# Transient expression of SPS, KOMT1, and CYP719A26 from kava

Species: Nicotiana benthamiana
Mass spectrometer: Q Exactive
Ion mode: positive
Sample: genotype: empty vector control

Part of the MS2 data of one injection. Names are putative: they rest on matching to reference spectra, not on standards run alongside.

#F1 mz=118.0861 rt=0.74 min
strong (>30%): 72.0807 [C4H10N+ (loss of CH2O2)]
medium (5-30%): 55.0544 [C4H7+ (loss of CH5NO2)] 82.0136 100.0242 118.0860 [C5H12NO2+ precursor]
Result: Ion formula C5H12NO2+; adduct and structure open. Class: Carboxylic acids and derivatives. (p = 1.00)

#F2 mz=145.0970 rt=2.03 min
strong (>30%): 88.0756 [C4H10NO+ (loss of C2H3NO)]
medium (5-30%): 70.0651 [C4H8N+ (loss of C2H5NO2)] 99.0440 [C5H7O2+ (loss of CH6N2)] 114.0550 [C5H8NO2+ (loss of CH5N)] 122.0191 145.0967 [C6H13N2O2+ precursor]
weak (<5%): 71.0492 81.0143 121.9660 127.0390
Result: Ion C6H13N2O2+, likely [M+H]+ of C6H12N2O2; structure open. (p = 0.99).
Chance of each structure for C6H12N2O2 [M+H]+: N-methylmorpholine-4-carboxamide, CNC(=O)N1CCOCC1 0.47; not listed 0.53

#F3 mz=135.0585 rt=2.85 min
strong (>30%): 90.0007 [C2H4NOS+ (loss of C2H7N)] 135.0584 [C4H11N2OS+ precursor]
medium (5-30%): 73.0647 [C4H9O+ (loss of H2N2S)] 76.0215 [C2H6NS+ (loss of C2H5NO)] 85.0759 [C4H9N2+ (loss of H2OS)] 94.0320 [C2H8NOS+ (loss of C2H3N)] 113.9635 131.9740
weak (<5%): 71.0602 89.0594
Result: Ion C4H11N2OS+, likely [M+H]+ of C4H10N2OS; structure open. (p = 0.99)

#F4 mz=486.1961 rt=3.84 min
strong (>30%): 86.0963 [C5H12N+] 132.1017 [C6H14NO2+] 163.0387 [C9H7O3+]
Result: Tentative composition C22H32NO11+. (p = 0.74)

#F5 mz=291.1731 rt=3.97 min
strong (>30%): 132.0840 [C6H14NS+] 273.1955
medium (5-30%): 84.0807 [C5H10N+] 149.1071 [C9H13N2+]
weak (<5%): 175.0864 291.1723 [C13H27N2O3S+ precursor]
Result: Ion C13H27N2O3S+, likely [M+H]+ of C13H26N2O3S; structure open. (p = 0.98)

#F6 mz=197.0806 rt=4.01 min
strong (>30%): 140.0465 [C7H8O3+•] 155.0700 [C8H11O3+ (loss of C2H2O)]
medium (5-30%): 123.0439 [C7H7O2+ (loss of C3H6O2)] 197.0804 [C10H13O4+ precursor]
weak (<5%): 72.0807 173.0808
Result: Ion formula C10H13O4+; adduct and structure open. (p = 1.00)

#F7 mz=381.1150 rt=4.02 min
strong (>30%): 185.0419 [C6H10NaO5+] 219.0625 [C10H12NaO4+] 381.1151 [C16H22NaO9+ precursor]
weak (<5%): 177.0526 [C8H10NaO3+] 218.0541
Result: Ion C16H22NaO9+, likely [M+Na]+ of C16H22O9; structure open. (p = 0.99)

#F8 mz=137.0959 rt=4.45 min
strong (>30%): 137.0960 [C9H13O+ precursor]
medium (5-30%): 67.0542 [C5H7+ (loss of C4H6O)] 109.1011 [C8H13+ (loss of CO)] 122.0725 [C8H10O+•]
weak (<5%): 95.0854 [C7H11+ (loss of C2H2O)] 107.0490 [C7H7O+ (loss of C2H6)] 110.0347 119.0355 119.0853 [C9H11+ (loss of H2O)] 121.0646 [C8H9O+ (loss of CH4)]
Result: Ion formula C9H13O+; adduct and structure open. (p = 1.00)

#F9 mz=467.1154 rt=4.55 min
strong (>30%): 219.0625 [C10H12NaO4+] 271.0419 [C9H12NaO8+] 381.1152 [C16H22NaO9+ (loss of C3H2O3)] 423.1255 [C18H24NaO10+ (loss of CO2)] 467.1153 [C19H24NaO12+ precursor]
medium (5-30%): 167.0310 [C6H8NaO4+] 185.0418 [C6H10NaO5+] 218.0547 227.0520 [C8H12NaO6+] 405.1142 [C18H22NaO9+ (loss of CH2O3)]
Result: Ion C19H24NaO12+, likely [M+Na]+ of C19H24O12; structure open. Class: Organooxygen compounds. (p = 0.96)

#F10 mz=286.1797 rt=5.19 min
strong (>30%): 74.0963 [C4H12N+] 213.0906 [C14H13O2+ (loss of C4H11N)]
medium (5-30%): 113.0344 119.0490 [C8H7O+] 286.1798 [C18H24NO2+ precursor]
weak (<5%): 72.0806 137.0593 185.0959
Result: Ion C18H24NO2+, likely [M+H]+ of C18H23NO2; structure open. (p = 0.94)

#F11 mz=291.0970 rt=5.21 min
strong (>30%): 130.0650 [C9H8N+] 159.0914 [C10H11N2+] 184.0754 [C12H10NO+] 185.0706 188.0703 [C11H10NO2+] 201.1019 227.0811 [C13H11N2O2+ (loss of CH2O2 + H2O)] 245.0916 [C13H13N2O3+ (loss of CH2O2)]
medium (5-30%): 170.0597 [C11H8NO+] 200.0702
Result: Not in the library, but it fragments like 3-hydroxypropionyl tryptophan (O=C(CCO)NC(Cc1c[nH]c2ccccc12)C(=O)O) offset by +13.9793 = +O -H2. So [M+H]+ of C14H14N2O5. The scaffold is a hypothesis.

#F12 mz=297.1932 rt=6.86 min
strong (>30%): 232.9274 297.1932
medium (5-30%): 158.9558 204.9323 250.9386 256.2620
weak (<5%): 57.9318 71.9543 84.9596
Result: Unknown.

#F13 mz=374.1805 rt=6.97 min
strong (>30%): 93.0698 [C7H9+] 121.0646 [C8H9O+] 135.0803 [C9H11O+] 189.1271 [C13H17O+] 217.1220 [C14H17O2+] 235.1324 [C14H19O3+]
medium (5-30%): 107.0854 [C8H11+] 173.0959 [C12H13O+] 175.1113 [C12H15O+] 199.1116 [C14H15O+]
Result: Ion C17H28NO8+, likely [M+NH4]+ of C17H24O8; structure open. (p = 0.87)

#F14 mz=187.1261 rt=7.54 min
strong (>30%): 83.0854 [C6H11+] 100.1119 [C6H14N+ (loss of C3H5NS)] 187.1261 [C9H19N2S+ precursor]
medium (5-30%): 88.0214 [C3H6NS+ (loss of C6H13N)] 100.0756 105.0480 [C3H9N2S+ (loss of C6H10)]
weak (<5%): 55.0545 [C4H7+] 59.9904 [CH2NS+] 72.0807 [C4H10N+] 142.0682 [C7H12NS+ (loss of C2H7N)]
Result: Ion C9H19N2S+, likely [M+H]+ of C9H18N2S; structure open. (p = 0.85).
Chance of each structure for C9H18N2S [M+H]+: 1-cyclohexyl-3-ethylthiourea, CCNC(=S)NC1CCCCC1 0.15; not listed 0.85

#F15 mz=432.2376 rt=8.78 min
strong (>30%): 105.0698 [C8H9+] 121.0647 [C8H9O+]
medium (5-30%): 69.0335 [C4H5O+] 89.0596 129.0544 [C6H9O3+] 133.0863 147.0649 [C6H11O4+]
weak (<5%): 93.0699
Result: Tentative composition C24H34NO6+. (p = 0.79)

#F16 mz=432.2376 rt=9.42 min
strong (>30%): 105.0698 [C8H9+] 121.0647 [C8H9O+]
medium (5-30%): 69.0336 [C4H5O+] 89.0596 129.0543 [C6H9O3+] 133.0860
weak (<5%): 83.0492 111.0441 119.0493 147.0651 [C6H11O4+]
Result: Tentative composition C24H34NO6+. (p = 0.79)

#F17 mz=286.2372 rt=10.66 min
strong (>30%): 128.1069 [C7H14NO+] 156.1018 [C8H14NO2+]
medium (5-30%): 113.0345 174.1121 [C8H16NO3+]
weak (<5%): 57.0701 71.0855 72.0445
Result: Ion C16H32NO3+, likely [M+H]+ of C16H31NO3; structure open. (p = 0.70)

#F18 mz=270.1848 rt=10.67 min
strong (>30%): 270.1848 [C18H24NO+ precursor]
medium (5-30%): 69.0335 [C4H5O+] 134.0962 [C9H12N+] 135.0803 [C9H11O+] 135.1167 [C10H15+] 149.1323 [C11H17+] 159.1167 [C12H15+] 177.1273 [C12H17O+ (loss of C6H7N)] 214.1223 [C14H16NO+ (loss of C4H8)]
weak (<5%): 107.0855 [C8H11+]
Result: Ion formula C18H24NO+; adduct and structure open. (p = 1.00)

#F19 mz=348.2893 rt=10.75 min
strong (>30%): 88.0756 [C4H10NO+]
medium (5-30%): 67.0543 [C5H7+] 81.0698 [C6H9+] 86.0600 [C4H8NO+] 95.0854 [C7H11+] 109.1011 [C8H13+] 114.0549
weak (<5%): 93.0699 [C7H9+] 107.0855 [C8H11+] 121.1012 [C9H13+]
Result: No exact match. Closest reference: NAE 18:3 ([M+H]+ 322.2741), shifted by +26.0157 (+C2H2). That gives C22H37NO2 ([M+H]+). Reads as C2H2 more (two carbons and a double bond). Treat the relationship as a lead only.

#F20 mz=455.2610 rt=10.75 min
strong (>30%): 455.2610 [C22H40NaO8+ precursor]
medium (5-30%): 89.0596 [C4H9O2+] 133.0856 [C6H13O3+] 311.1459 [C14H24NaO6+]
weak (<5%): 80.0541 88.0214 109.1013 [C8H13+] 177.1119 [C8H17O4+] 239.1483 [C10H23O6+] 293.1355 [C14H22NaO5+]
Result: Ion C22H40NaO8+, likely [M+Na]+ of C22H40O8; structure open. This ion alone may not settle the call. (p = 0.91)

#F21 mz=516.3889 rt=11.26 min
strong (>30%): 89.0596 121.0647 [C8H9O+] 133.0858 165.0908 [C10H13O2+]
medium (5-30%): 57.0701 [C4H9+] 71.0855 [C5H11+] 85.1011 [C6H13+] 209.1169 [C12H17O3+] 261.2209 [C18H29O+] 305.2472
Result: Ion C28H54NO7+, likely [M+NH4]+ of C28H50O7; structure open. (p = 0.99).
Chance of each structure for C28H50O7 [M+NH4]+: CCCCCCCCCCc1ccc(OCCOCCOCCOCCOCCOCCO)cc1 0.15; not listed 0.85

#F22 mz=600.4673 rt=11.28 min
strong (>30%): 89.0595 [C4H9O2+] 133.0857 [C6H13O3+]
medium (5-30%): 177.1118 [C8H17O4+]
weak (<5%): 57.0700 [C4H9+] 71.0854 [C5H11+] 87.0440
Result: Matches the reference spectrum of Polidocanol. Formula C30H62O10, ion [M+NH4]+, structure CCCCCCCCCCCCOCCOCCOCCOCCOCCOCCOCCOCCOCCO. The spectrum does not place double bonds or branches.

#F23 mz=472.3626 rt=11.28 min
strong (>30%): 71.0855 [C5H11+] 85.1010 [C6H13+] 89.0596 121.0646 [C8H9O+] 133.0857 165.0907 [C10H13O2+]
medium (5-30%): 57.0700 [C4H9+] 209.1168 [C12H17O3+] 261.2208 305.2465
Result: Ion C26H50NO6+, likely [M+NH4]+ of C26H46O6; structure open. (p = 0.97).
Chance of each structure for C26H46O6 [M+NH4]+: CCCCCCCC(C)(C)c1ccc(OCCOCCOCCOCCOCCO)cc1 (in silico) 0.07; CCCCCCCCCCc1ccc(OCCOCCOCCOCCOCCO)cc1 (in silico) 0.06; not listed 0.87

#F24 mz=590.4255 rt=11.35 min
strong (>30%): 71.0855 [C5H11+] 89.0596 133.0857
medium (5-30%): 57.0701 [C4H9+] 85.1010 [C6H13+] 87.0440 [C4H7O2+] 121.0646 [C8H9O+] 165.0907 [C10H13O2+] 247.2052 [C17H27O+] 291.2312 [C19H31O2+]
Result: Ion C31H60NO9+, likely [M+NH4]+ of C31H56O9; structure open. (p = 0.98).
Chance of each structure for C31H56O9 [M+NH4]+: CCCCCCCCCc1ccc(OCCOCCOCCOCCOCCOCCOCCOCCO)cc1 0.42; CCCCCCC(C)(C)c1ccc(OCCOCCOCCOCCOCCOCCOCCOCCO)cc1 0.07; CCC(C)CCC(CC)c1ccc(OCCOCCOCCOCCOCCOCCOCCOCCO)cc1 0.03; not listed 0.48

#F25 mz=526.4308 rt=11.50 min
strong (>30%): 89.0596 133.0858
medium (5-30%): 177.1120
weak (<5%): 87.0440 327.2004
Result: Ion C27H60NO8+, likely [M+NH4]+ of C27H56O8; structure open. (p = 0.98).
Chance of each structure for C27H56O8 [M+NH4]+: CCCCCCCCCCCCCOCCOCCOCCOCCOCCOCCOCCO 0.19; CCCCCCCCCCCC(C)OCCOCCOCCOCCOCCOCCOCCO (in silico) 0.10; not listed 0.71

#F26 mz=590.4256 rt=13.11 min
strong (>30%): 71.0855 [C5H11+] 89.0596 133.0858
medium (5-30%): 57.0701 [C4H9+] 85.1011 [C6H13+] 87.0440 [C4H7O2+] 121.0647 [C8H9O+] 165.0909 [C10H13O2+] 247.2052 [C17H27O+] 291.2314 [C19H31O2+]
Result: Ion C31H60NO9+, likely [M+NH4]+ of C31H56O9; structure open. (p = 0.98).
Chance of each structure for C31H56O9 [M+NH4]+: CCCCCCCCCc1ccc(OCCOCCOCCOCCOCCOCCOCCOCCO)cc1 0.42; CCCCCCC(C)(C)c1ccc(OCCOCCOCCOCCOCCOCCOCCOCCO)cc1 0.07; CCC(C)CCC(CC)c1ccc(OCCOCCOCCOCCOCCOCCOCCOCCO)cc1 0.03; not listed 0.48

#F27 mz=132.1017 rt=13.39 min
strong (>30%): 86.0963 [C5H12N+ (loss of CH2O2)]
medium (5-30%): 88.0041 89.0017 97.0094 98.0071 115.9638
weak (<5%): 69.0698 117.9594 132.1019 [C6H14NO2+ precursor]
Result: Ion C6H14NO2+, likely [M+H]+ of C6H13NO2; structure open. (p = 1.00).
Chance of each structure for C6H13NO2 [M+H]+: Leucine, CC(C)CC(N)C(=O)O 0.09; Isoleucine, CCC(C)C(N)C(=O)O 0.06; Norleucine, CCCCC(N)C(=O)O 0.04; not listed 0.81
